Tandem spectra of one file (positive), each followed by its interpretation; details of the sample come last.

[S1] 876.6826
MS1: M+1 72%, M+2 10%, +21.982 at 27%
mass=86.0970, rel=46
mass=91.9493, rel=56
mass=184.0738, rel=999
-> Lipid: PC O-44:6 (C52H94NO7P, [M+H]+). Eluted at 15.1 min. CE 27.5.
Peak assignments: 86.0970 = C5H12N+ | 184.0738 = C5H15NO4P+

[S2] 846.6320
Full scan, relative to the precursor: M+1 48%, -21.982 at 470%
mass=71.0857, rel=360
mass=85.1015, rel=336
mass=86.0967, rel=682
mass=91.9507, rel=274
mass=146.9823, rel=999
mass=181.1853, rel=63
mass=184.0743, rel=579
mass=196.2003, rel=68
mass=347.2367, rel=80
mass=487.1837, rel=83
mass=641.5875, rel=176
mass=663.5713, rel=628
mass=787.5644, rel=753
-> Lipid PC O-40:4 (C48H90NO7P, [M+Na]+); chains and positions are not fixed. This ion alone may not settle the call. Eluted at 15.0 min. CE 27.5.
Peak assignments: 71.0857 = C5H11+ | 85.1015 = C6H13+ | 86.0967 = C5H12N+ | 146.9823 = C2H5NaO4P+ | 787.5644 = C45H81NaO7P+ (C3H9N lost)

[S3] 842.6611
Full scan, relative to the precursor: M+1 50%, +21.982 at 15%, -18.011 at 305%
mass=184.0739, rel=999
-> PC 40:2, C48H92NO8P, [M+H]+; phosphatidylcholine by its class-specific fragments. Sum composition; the individual chains are not resolved. Eluted at 15.1 min. CE 27.5.
Peak assignments: 184.0739 = C5H15NO4P+

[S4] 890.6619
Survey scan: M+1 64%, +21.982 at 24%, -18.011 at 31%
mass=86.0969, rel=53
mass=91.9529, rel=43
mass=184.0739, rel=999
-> PC 44:6, C52H92NO8P, [M+H]+; phosphatidylcholine by its class-specific fragments. Eluted at 15.0 min. CE 27.5.
Peak assignments: 86.0969 = C5H12N+ | 184.0739 = C5H15NO4P+

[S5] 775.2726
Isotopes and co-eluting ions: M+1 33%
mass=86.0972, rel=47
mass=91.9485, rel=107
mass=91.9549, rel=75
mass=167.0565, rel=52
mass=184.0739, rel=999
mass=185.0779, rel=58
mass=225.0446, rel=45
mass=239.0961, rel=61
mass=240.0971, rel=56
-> Not annotated. Eluted at 15.1 min. CE 27.5.

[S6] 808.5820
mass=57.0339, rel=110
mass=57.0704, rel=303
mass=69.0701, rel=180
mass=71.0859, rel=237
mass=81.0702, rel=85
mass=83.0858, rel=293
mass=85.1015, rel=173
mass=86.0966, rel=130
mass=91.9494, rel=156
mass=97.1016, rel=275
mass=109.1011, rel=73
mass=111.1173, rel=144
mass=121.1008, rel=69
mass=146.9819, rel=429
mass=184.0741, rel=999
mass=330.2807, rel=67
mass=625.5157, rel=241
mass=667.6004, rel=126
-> Composition C44H84NNaO8P+; not identified further. This ion alone may not settle the call. Eluted at 15.1 min. CE 27.5.
Peak assignments: 57.0339 = C3H5O+ | 57.0704 = C4H9+ | 69.0701 = C5H9+ | 71.0859 = C5H11+ | 81.0702 = C6H9+ | 83.0858 = C6H11+ | 85.1015 = C6H13+ | 86.0966 = C5H12N+ | 97.1016 = C7H13+ | 109.1011 = C8H13+ | 111.1173 = C8H15+ | 121.1008 = C9H13+ | 146.9819 = C2H5NaO4P+ | 330.2807 = C22H36NO+ | 667.6004 = C43H80NaO3+

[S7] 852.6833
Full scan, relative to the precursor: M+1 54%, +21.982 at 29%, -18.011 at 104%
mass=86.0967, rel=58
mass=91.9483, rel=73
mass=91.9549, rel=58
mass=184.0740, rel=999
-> [M+H]+ of PC O-42:4, C50H94NO7P (rule-based lipid annotation). Eluted at 15.2 min. CE 27.5.
Peak assignments: 86.0967 = C5H12N+ | 184.0740 = C5H15NO4P+

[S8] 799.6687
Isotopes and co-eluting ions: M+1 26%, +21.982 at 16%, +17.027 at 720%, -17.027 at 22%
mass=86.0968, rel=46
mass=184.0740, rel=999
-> [M+H]+ of SM 41:2;O2, C46H91N2O6P (rule-based lipid annotation). Sum composition; the individual chains are not resolved. Eluted at 15.0 min. CE 27.5.
Peak assignments: 86.0968 = C5H12N+ | 184.0740 = C5H15NO4P+

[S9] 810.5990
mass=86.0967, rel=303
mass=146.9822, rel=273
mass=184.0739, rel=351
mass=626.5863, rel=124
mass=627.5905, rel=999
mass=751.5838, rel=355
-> Lipid PC 36:1 (C44H86NO8P, [M+Na]+); chains and positions are not fixed. This ion alone may not settle the call. Eluted at 15.0 min. CE 27.5.
Peak assignments: 86.0967 = C5H12N+ | 146.9822 = C2H5NaO4P+

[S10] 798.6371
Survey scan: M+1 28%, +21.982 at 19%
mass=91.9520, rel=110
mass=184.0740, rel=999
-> Level 3: PC O-38:3 | C46H88NO7P | [M+H]+. Eluted at 15.1 min. CE 27.5.
Peak assignments: 184.0740 = C5H15NO4P+

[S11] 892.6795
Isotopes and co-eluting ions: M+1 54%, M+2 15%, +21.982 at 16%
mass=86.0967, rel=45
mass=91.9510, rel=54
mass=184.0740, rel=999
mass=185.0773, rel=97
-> Level 3: PC 44:5 | C52H94NO8P | [M+H]+. Eluted at 15.2 min. CE 27.5.
Peak assignments: 86.0967 = C5H12N+ | 184.0740 = C5H15NO4P+

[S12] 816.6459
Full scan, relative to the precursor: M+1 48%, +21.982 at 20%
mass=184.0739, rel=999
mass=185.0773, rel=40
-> PC 38:1, C46H90NO8P, [M+H]+; phosphatidylcholine by its class-specific fragments. Eluted at 15.1 min. CE 27.5.
Peak assignments: 184.0739 = C5H15NO4P+

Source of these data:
Species: Mus musculus
Mass spectrometer: Thermo Q Exactive Orbitrap
Treatment: dimethyl fumarate
Material: blood plasma
Medium: control diet
Sample: sample source: Plasma; diet: ctrl
Dataset: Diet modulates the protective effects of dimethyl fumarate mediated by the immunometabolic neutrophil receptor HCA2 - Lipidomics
